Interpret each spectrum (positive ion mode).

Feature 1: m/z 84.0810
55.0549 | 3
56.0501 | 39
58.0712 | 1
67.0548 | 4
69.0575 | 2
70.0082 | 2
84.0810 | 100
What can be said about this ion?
Composition C5H10N+; not identified further. Possibly formed in the source. Eluted at 2.0 min. Collision energy 30.
Peaks:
  84.0810 precursor
  67.0548 C5H7+ (loss of NH3)
  56.0501 C3H6N+ (loss of C2H4)
  55.0549 C4H7+ (loss of CH3N)

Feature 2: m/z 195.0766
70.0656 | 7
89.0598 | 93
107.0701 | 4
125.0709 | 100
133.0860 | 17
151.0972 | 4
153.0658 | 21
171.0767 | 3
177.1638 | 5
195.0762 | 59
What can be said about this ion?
Composition C9H11N2O3+; not identified further. Eluted at 2.0 min. Collision energy 30.
Peaks:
  195.0762 precursor
  153.0658 C7H9N2O2+ (loss of C2H2O)
  125.0709 C6H9N2O+ (loss of C3H2O2)
  70.0656 C4H8N+

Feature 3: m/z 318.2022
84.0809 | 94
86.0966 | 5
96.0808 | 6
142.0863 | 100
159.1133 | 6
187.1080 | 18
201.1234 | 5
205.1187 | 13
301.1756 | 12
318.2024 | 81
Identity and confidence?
Ion C14H28N3O5+, likely [M+H]+ of C14H27N3O5; structure open. Likely class: Carboxylic acids and derivatives. Eluted at 2.0 min. Collision energy 30.
Peaks:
  318.2024 precursor
  301.1756 C14H25N2O5+ (loss of NH3)
  205.1187 C8H17N2O4+
  201.1234 C9H17N2O3+
  187.1080 C8H15N2O3+
  159.1133 C7H15N2O2+
  142.0863 C7H12NO2+
  96.0808 C6H10N+
  86.0966 C5H12N+
  84.0809 C5H10N+

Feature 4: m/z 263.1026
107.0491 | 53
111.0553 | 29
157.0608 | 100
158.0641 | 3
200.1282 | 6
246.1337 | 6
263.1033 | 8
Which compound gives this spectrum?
Best ion formula, uncertain: C13H15N2O4+. Eluted at 2.0 min. Collision energy 30.
Peaks:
  263.1033 precursor
  157.0608 C6H9N2O3+
  111.0553 C5H7N2O+
  107.0491 C7H7O+

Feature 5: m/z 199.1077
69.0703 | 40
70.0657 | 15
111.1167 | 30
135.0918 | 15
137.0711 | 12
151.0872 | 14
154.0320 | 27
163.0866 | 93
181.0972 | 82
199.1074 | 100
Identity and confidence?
Ion C9H15N2O3+, likely [M+H]+ of C9H14N2O3; structure open. Eluted at 2.1 min. Collision energy 30.
Peaks:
  199.1074 precursor
  181.0972 C9H13N2O2+ (loss of H2O)
  163.0866 C9H11N2O+ (loss of 2 H2O)
  151.0872 C8H11N2O+ (loss of CH4O2)
  137.0711 C7H9N2O+ (loss of C2H6O2)
  135.0918 C8H11N2+ (loss of CH2O2 + H2O)
  111.1167 C8H15+ (loss of CN2O3)
  70.0657 C4H8N+
  69.0703 C5H9+
Ranked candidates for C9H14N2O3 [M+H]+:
  2-Methyl-3-(2',3',4'-trihydroxybutyl)pyrazine, Cc1nccnc1CC(O)C(O)CO, p=31%
  OCCc1cnc(CCO)c(CO)n1 (in silico), p=9%
  none of these, p=60%

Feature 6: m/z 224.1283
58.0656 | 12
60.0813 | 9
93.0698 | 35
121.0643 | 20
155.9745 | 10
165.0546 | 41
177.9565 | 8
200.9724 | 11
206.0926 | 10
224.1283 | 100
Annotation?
Composition C12H18NO3+; not identified further. Eluted at 2.1 min. Collision energy 30.
Peaks:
  224.1283 precursor
  165.0546 C9H9O3+ (loss of C3H9N)
  121.0643 C8H9O+
  93.0698 C7H9+
  60.0813 C3H10N+
  58.0656 C3H8N+

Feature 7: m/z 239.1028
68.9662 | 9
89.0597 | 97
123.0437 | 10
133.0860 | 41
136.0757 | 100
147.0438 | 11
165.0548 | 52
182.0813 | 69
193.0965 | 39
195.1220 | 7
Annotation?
Tentative: Gly-Tyr (C11H14N2O4, [M+H]+), c1cc(CC(NC(=O)CN)C(=O)O)ccc1O, or a close isomer. Class: Organic acids and derivatives > Carboxylic acids and derivatives. Eluted at 2.1 min. Collision energy 30.
Peaks:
  193.0965 C10H13N2O2+ (loss of CH2O2)
  182.0813 C9H12NO3+ (loss of C2H3NO)
  165.0548 C9H9O3+ (loss of C2H6N2O)
  147.0438 C9H7O2+ (loss of C2H8N2O2)
  136.0757 C8H10NO+
  123.0437 C7H7O2+

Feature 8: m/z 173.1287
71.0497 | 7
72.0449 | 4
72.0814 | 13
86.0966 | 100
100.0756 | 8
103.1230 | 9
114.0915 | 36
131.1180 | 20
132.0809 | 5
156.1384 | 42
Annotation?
Ion C8H17N2O2+, likely [M+H]+ of C8H16N2O2; structure open. Likely class: Carboxylic acids and derivatives. Eluted at 2.2 min. Collision energy 30.
Peaks:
  131.1180 C6H15N2O+ (loss of C2H2O)
  114.0915 C6H12NO+ (loss of C2H5NO)
  103.1230 C5H15N2+ (loss of C3H2O2)
  100.0756 C5H10NO+ (loss of C3H7NO)
  86.0966 C5H12N+ (loss of C3H5NO2)
  72.0814 C4H10N+
  71.0497 C4H7O+
Ranked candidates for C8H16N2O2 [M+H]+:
  N-(4-acetamidobutyl)acetamide, CC(=O)NCCCCNC(C)=O, p=30%
  N-(5-formamidopentyl)acetamide, CC(=O)NCCCCCNC=O (in silico), p=3%
  none of these, p=67%

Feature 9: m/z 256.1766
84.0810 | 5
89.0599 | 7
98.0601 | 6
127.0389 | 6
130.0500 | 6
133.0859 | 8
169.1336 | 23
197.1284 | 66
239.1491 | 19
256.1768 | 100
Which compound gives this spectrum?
Ion C11H22N5O2+, likely [M+H]+ of C11H21N5O2; structure open. Likely class: Carboxylic acids and derivatives. Eluted at 2.2 min. Collision energy 30.
Peaks:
  256.1768 precursor
  197.1284 C10H17N2O2+ (loss of CH5N3)
  169.1336 C9H17N2O+ (loss of C2H5N3O)
  98.0601 C5H8NO+
  84.0810 C5H10N+
Ranked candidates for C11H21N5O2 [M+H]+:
  CC(C)C1NC(=O)C(CCCNC(=N)N)NC1=O (in silico), p=15%
  CC1CC(C(N)=O)NC(=O)C1CCCN=C(N)N, p=3%
  CC1CC(NC(=O)CCCCN=C(N)N)C(=O)N1, p=3%
  none of these, p=79%

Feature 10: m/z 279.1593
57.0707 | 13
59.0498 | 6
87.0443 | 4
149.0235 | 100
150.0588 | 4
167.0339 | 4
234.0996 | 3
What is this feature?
Ion C16H23O4+, likely [M+H]+ of C16H22O4; structure open. Likely class: Benzene and substituted derivatives. Eluted at 2.2 min. Collision energy 30.
Peaks:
  149.0235 C8H5O3+
  59.0498 C3H7O+
  57.0707 C4H9+
Ranked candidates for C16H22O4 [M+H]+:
  Dibutyl phthalate, CCCCOC(=O)c1ccccc1C(=O)OCCCC, p=30%
  Diisobutyl phthalate, CC(C)COC(=O)c1ccccc1C(=O)OCC(C)C, p=11%
  none of these, p=59%

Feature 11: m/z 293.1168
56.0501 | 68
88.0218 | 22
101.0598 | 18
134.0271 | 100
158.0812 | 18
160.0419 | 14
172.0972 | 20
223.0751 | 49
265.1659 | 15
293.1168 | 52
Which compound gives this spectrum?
Ion C11H21N2O5S+, likely [M+H]+ of C11H20N2O5S; structure open. Likely class: Carboxylic acids and derivatives. Eluted at 2.2 min. Collision energy 30.
Peaks:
  293.1168 precursor
  223.0751 C7H15N2O4S+ (loss of C4H6O)
  172.0972 C8H14NO3+
  160.0419 C6H10NO2S+
  158.0812 C7H12NO3+
  134.0271 C4H8NO2S+
  101.0598 C5H9O2+
  88.0218 C3H6NS+
  56.0501 C3H6N+
Ranked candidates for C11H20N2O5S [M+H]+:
  CCCC(=O)NC(CCSCC(N)C(=O)O)C(=O)O (in silico), p=22%
  none of these, p=78%

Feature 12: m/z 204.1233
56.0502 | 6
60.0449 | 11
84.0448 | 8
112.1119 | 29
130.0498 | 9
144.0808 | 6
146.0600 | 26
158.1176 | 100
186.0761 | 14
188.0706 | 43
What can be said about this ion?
Composition C9H18NO4+; not identified further. Likely class: Carboxylic acids and derivatives. Eluted at 2.3 min. Collision energy 30.
Peaks:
  158.1176 C8H16NO2+ (loss of CH2O2)
  130.0498 C5H8NO3+ (loss of C4H10O)
  112.1119 C7H14N+ (loss of C2H4O4)
  84.0448 C4H6NO+
  60.0449 C2H6NO+
  56.0502 C3H6N+

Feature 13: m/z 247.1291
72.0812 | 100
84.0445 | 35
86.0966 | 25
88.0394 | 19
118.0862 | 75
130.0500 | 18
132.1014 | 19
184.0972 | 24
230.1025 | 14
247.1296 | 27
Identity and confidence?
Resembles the [M+H]+ spectrum of gamma-Glutamylleucine (CC(C)CC(NC(=O)CCC(N)C(=O)O)C(=O)O, m/z 261.1445); the precursor differs by -CH2. Likely C10H18N2O5, observed as [M+H]+. The scaffold is a hypothesis. Eluted at 2.3 min. Collision energy 30.
Peaks:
  247.1296 precursor
  230.1025 C10H16NO5+ (loss of NH3)
  184.0972 C9H14NO3+ (loss of CH5NO2)
  132.1014 C6H14NO2+
  130.0500 C5H8NO3+
  118.0862 C5H12NO2+
  88.0394 C3H6NO2+
  86.0966 C5H12N+
  84.0445 C4H6NO+
  72.0812 C4H10N+

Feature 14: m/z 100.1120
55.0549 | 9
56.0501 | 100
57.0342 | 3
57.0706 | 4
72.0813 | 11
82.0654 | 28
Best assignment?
Ion C6H14N+, likely [M+H]+ of C6H13N; structure open. Eluted at 2.4 min. Collision energy 30.
Peaks:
  72.0813 C4H10N+ (loss of C2H4)
  57.0706 C4H9+ (loss of C2H5N)
  56.0501 C3H6N+ (loss of C3H8)
  55.0549 C4H7+ (loss of C2H7N)
Ranked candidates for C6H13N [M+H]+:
  Cyclohexylamine, NC1CCCCC1, p=21%
  4-Methylpiperidine, CC1CCNCC1, p=8%
  Hexamethyleneimine, C1CCCNCC1, p=3%
  none of these, p=68%

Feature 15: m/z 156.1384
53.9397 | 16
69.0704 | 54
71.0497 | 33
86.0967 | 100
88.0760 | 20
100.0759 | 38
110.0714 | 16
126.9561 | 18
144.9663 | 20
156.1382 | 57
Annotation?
Composition C9H18NO+; not identified further. Eluted at 2.5 min. Collision energy 30.
Peaks:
  156.1382 precursor
  100.0759 C5H10NO+ (loss of C4H8)
  88.0760 C4H10NO+ (loss of C5H8)
  86.0967 C5H12N+ (loss of C4H6O)
  71.0497 C4H7O+ (loss of C5H11N)
  69.0704 C5H9+ (loss of C4H9NO)
Ranked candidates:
  N-pent-4-enylbutanamide, C=CCCCNC(=O)CCC as [M+H]+, p=31%
  N-(4-hydroxypentyl)butanamide, CCCC(=O)NCCCC(C)O as [M+H-H2O]+, p=8%
  none of these, p=61%

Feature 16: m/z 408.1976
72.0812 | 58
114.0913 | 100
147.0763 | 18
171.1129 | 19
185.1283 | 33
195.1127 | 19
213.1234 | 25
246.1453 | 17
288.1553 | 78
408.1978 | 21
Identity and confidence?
Ion C16H30N3O9+, likely [M+H]+ of C16H29N3O9; structure open. Eluted at 2.5 min. Collision energy 30.
Peaks:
  408.1978 precursor
  288.1553 C12H22N3O5+
  246.1453 C10H20N3O4+
  213.1234 C10H17N2O3+
  195.1127 C10H15N2O2+
  185.1283 C9H17N2O2+
  171.1129 C8H15N2O2+
  147.0763 C5H11N2O3+
  114.0913 C6H12NO+
  72.0812 C4H10N+

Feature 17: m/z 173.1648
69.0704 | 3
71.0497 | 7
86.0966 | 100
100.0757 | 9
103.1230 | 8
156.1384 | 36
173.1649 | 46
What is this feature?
Ion C9H21N2O+, likely [M+H]+ of C9H20N2O; structure open. Likely class: Carboximidic acids and derivatives. Eluted at 2.5 min. Collision energy 30.
Peaks:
  173.1649 precursor
  156.1384 C9H18NO+ (loss of NH3)
  103.1230 C5H15N2+ (loss of C4H6O)
  100.0757 C5H10NO+ (loss of C4H11N)
  86.0966 C5H12N+ (loss of C4H9NO)
  71.0497 C4H7O+
Ranked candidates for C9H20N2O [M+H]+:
  N-(5-aminopentyl)butanamide, CCCC(=O)NCCCCCN (in silico), p=11%
  N-(5-aminopentyl)-2-methylpropanamide, CC(C)C(=O)NCCCCCN, p=5%
  none of these, p=84%

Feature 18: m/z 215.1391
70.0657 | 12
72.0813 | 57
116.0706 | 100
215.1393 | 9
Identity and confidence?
[M+H]+, C10H18N2O3, CC(C)C(N)C(=O)N1CCCC1C(=O)O, Valylproline [level 2] Isomers are not excluded. Belongs to Organic acids and derivatives > Carboxylic acids and derivatives. Eluted at 2.5 min. Collision energy 30.
Peaks:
  215.1393 precursor
  116.0706 C5H10NO2+ from *N1CCCC1C(=O)O
  72.0813 C4H10N+ valine immonium
  70.0657 C4H8N+ pyrrolinium (proline/pyrrolidine immonium)

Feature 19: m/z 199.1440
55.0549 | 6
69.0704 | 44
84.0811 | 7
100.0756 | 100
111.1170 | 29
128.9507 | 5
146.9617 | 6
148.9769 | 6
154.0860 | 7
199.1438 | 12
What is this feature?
Composition C10H19N2O2+; not identified further. Eluted at 2.6 min. Collision energy 30.
Peaks:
  199.1438 precursor
  154.0860 C8H12NO2+ (loss of C2H7N)
  111.1170 C8H15+ (loss of C2H4N2O2)
  100.0756 C5H10NO+ (loss of C5H9NO)
  84.0811 C5H10N+
  69.0704 C5H9+
  55.0549 C4H7+

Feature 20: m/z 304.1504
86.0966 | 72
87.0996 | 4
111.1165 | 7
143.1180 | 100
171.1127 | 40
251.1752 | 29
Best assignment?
Ion C12H22N3O6+, likely [M+H]+ of C12H21N3O6; structure open. Eluted at 2.6 min. Collision energy 30.
Peaks:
  171.1127 C8H15N2O2+
  143.1180 C7H15N2O+
  111.1165 C8H15+
  86.0966 C5H12N+
Ranked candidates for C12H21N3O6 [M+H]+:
  Gly-Ile-Asp, CCC(C)C(NC(=O)CN)C(=O)NC(CC(=O)O)C(=O)O, p=25%
  Gly-Leu-Asp, CC(C)CC(NC(=O)CN)C(=O)NC(CC(=O)O)C(=O)O, p=8%
  none of these, p=67%

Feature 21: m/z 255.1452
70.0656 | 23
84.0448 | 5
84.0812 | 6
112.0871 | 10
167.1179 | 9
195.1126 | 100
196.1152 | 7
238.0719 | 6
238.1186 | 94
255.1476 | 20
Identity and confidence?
Ion C11H19N4O3+, likely [M+H]+ of C11H18N4O3; structure open. Eluted at 2.7 min. Collision energy 30.
Peaks:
  255.1476 precursor
  238.1186 C11H16N3O3+ (loss of NH3)
  195.1126 C10H15N2O2+ (loss of CH4N2O)
  167.1179 C9H15N2O+ (loss of C2H4N2O2)
  112.0871 C5H10N3+
  84.0812 C5H10N+
  84.0448 C4H6NO+
  70.0656 C4H8N+
Ranked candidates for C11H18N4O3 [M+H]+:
  NC(=O)NCCCC1NC(=O)C2CCCN2C1=O (in silico), p=20%
  none of these, p=80%

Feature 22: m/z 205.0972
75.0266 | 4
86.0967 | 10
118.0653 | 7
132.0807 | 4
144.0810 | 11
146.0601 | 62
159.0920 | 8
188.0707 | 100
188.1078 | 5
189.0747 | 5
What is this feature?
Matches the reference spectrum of Tryptophan. Formula C11H12N2O2, ion [M+H]+, structure NC(Cc1c[nH]c2ccccc12)C(=O)O. Could also be O=C(O)CNCc1c[nH]c2ccccc12. (Indoles and derivatives). Eluted at 2.7 min. Collision energy 30.
Peaks:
  188.0707 C11H10NO2+ (loss of NH3)
  159.0920 C10H11N2+ (loss of CH2O2)
  146.0601 C9H8NO+ (loss of C2H5NO)
  144.0810 C10H10N+ (loss of CH3NO2)
  132.0807 C9H10N+ (loss of C2H3NO2)
  118.0653 C8H8N+ (loss of C3H5NO2)

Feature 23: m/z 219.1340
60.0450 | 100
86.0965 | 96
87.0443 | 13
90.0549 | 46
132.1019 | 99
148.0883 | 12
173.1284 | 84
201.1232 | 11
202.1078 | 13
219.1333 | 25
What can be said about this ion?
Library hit: Serylleucine; C9H18N2O4; [M+H]+; CC(C)CC(NC(=O)C(N)CO)C(=O)O. A positional isomer or stereoisomer could give the same spectrum. (Organic acids and derivatives > Carboxylic acids and derivatives). Eluted at 2.7 min. Collision energy 30.
Peaks:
  219.1333 precursor
  202.1078 C9H16NO4+ (loss of NH3)
  201.1232 C9H17N2O3+ (loss of H2O)
  173.1284 C8H17N2O2+ (loss of CH2O2)
  132.1019 C6H14NO2+ (loss of C3H5NO2)
  90.0549 C3H8NO2+
  86.0965 C5H12N+
  60.0450 C2H6NO+

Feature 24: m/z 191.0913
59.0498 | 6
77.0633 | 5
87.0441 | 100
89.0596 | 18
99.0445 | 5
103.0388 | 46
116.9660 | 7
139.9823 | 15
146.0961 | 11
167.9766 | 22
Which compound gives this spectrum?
Composition C8H15O5+; not identified further. Eluted at 2.7 min. Collision energy 30.
Peaks:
  103.0388 C4H7O3+ (loss of C4H8O2)
  99.0445 C5H7O2+ (loss of C3H8O3)
  89.0596 C4H9O2+
  87.0441 C4H7O2+
  59.0498 C3H7O+

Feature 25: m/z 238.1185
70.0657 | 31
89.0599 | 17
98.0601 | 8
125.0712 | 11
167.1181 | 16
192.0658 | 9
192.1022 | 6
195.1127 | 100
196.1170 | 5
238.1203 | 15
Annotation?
Composition C11H16N3O3+; not identified further. Eluted at 2.8 min. Collision energy 30.
Peaks:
  238.1203 precursor
  195.1127 C10H15N2O2+ (loss of HNCO)
  192.0658 C10H10NO3+ (loss of CH6N2)
  167.1181 C9H15N2O+ (loss of C2HNO2)
  125.0712 C6H9N2O+
  98.0601 C5H8NO+
  70.0657 C4H8N+

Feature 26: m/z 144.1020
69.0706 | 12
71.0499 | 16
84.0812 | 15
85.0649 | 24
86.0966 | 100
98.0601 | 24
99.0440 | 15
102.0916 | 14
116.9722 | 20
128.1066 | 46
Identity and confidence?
Composition C7H14NO2+; not identified further. Eluted at 2.8 min. Collision energy 30.
Peaks:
  102.0916 C5H12NO+ (loss of C2H2O)
  99.0440 C5H7O2+ (loss of C2H7N)
  98.0601 C5H8NO+ (loss of C2H6O)
  86.0966 C5H12N+ (loss of C2H2O2)
  85.0649 C5H9O+ (loss of C2H5NO)
  84.0812 C5H10N+ (loss of C2H4O2)
  71.0499 C4H7O+ (loss of C3H7NO)
  69.0706 C5H9+ (loss of C2H5NO2)

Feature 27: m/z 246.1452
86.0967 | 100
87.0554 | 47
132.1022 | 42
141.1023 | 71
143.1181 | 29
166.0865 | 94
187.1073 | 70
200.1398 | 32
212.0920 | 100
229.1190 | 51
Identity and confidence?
Ion C10H20N3O4+, likely [M+H]+ of C10H19N3O4; structure open. Likely class: Carboxylic acids and derivatives. Eluted at 2.9 min. Collision energy 30.
Peaks:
  229.1190 C10H17N2O4+ (loss of NH3)
  200.1398 C9H18N3O2+ (loss of CH2O2)
  187.1073 C8H15N2O3+ (loss of C2H5NO)
  166.0865 C9H12NO2+ (loss of CH8N2O2)
  143.1181 C7H15N2O+
  141.1023 C7H13N2O+
  132.1022 C6H14NO2+
  87.0554 C3H7N2O+
  86.0967 C5H12N+
Ranked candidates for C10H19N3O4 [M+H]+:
  Asparaginyl-Isoleucine, CCC(C)C(NC(=O)C(N)CC(N)=O)C(=O)O, p=18%
  Asn-Leu, CC(C)CC(NC(=O)C(N)CC(N)=O)C(=O)O, p=4%
  none of these, p=78%

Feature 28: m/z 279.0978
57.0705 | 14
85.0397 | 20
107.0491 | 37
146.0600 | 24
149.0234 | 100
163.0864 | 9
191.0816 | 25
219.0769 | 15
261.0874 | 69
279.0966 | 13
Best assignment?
Ion C13H15N2O5+, likely [M+H]+ of C13H14N2O5; structure open. Likely class: Carboxylic acids and derivatives. Eluted at 2.9 min. Collision energy 30.
Peaks:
  279.0966 precursor
  261.0874 C13H13N2O4+ (loss of H2O)
  219.0769 C11H11N2O3+ (loss of C2H4O2)
  191.0816 C10H11N2O2+ (loss of C3H4O3)
  163.0864 C9H11N2O+
  149.0234 C8H5O3+
  146.0600 C9H8NO+
  107.0491 C7H7O+
  85.0397 C3H5N2O+
  57.0705 C4H9+
Ranked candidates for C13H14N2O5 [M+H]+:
  O=C(O)CC1NC(=O)C(Cc2ccc(O)cc2)NC1=O (in silico), p=19%
  none of these, p=81%

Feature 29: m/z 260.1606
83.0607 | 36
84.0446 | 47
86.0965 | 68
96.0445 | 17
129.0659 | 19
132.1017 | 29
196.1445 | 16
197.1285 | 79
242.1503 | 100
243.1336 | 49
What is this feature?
Ion C11H22N3O4+, likely [M+H]+ of C11H21N3O4; structure open. Likely class: Carboxylic acids and derivatives. Eluted at 3.0 min. Collision energy 30.
Peaks:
  243.1336 C11H19N2O4+ (loss of NH3)
  242.1503 C11H20N3O3+ (loss of H2O)
  197.1285 C10H17N2O2+ (loss of CH5NO2)
  196.1445 C10H18N3O+ (loss of CH2O2 + H2O)
  132.1017 C6H14NO2+
  129.0659 C5H9N2O2+
  96.0445 C5H6NO+
  86.0965 C5H12N+
  84.0446 C4H6NO+
  83.0607 C4H7N2+
Ranked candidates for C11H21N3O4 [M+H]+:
  Gln-Ile, CCC(C)C(NC(=O)C(N)CCC(N)=O)C(=O)O, p=10%
  Gln-Leu, CC(C)CC(NC(=O)C(N)CCC(N)=O)C(=O)O, p=6%
  none of these, p=84%

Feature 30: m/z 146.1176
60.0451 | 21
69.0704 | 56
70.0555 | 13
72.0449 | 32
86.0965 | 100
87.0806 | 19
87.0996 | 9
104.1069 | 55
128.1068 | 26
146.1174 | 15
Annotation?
Composition C7H16NO2+; not identified further. Eluted at 3.0 min. Collision energy 30.
Peaks:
  146.1174 precursor
  128.1068 C7H14NO+ (loss of H2O)
  104.1069 C5H14NO+ (loss of C2H2O)
  87.0806 C5H11O+ (loss of C2H5NO)
  86.0965 C5H12N+ (loss of C2H4O2)
  72.0449 C3H6NO+ (loss of C4H10O)
  69.0704 C5H9+ (loss of C2H7NO2)
  60.0451 C2H6NO+ (loss of C5H10O)

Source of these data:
Instrument: Thermo Scientific Q Exactive Plus
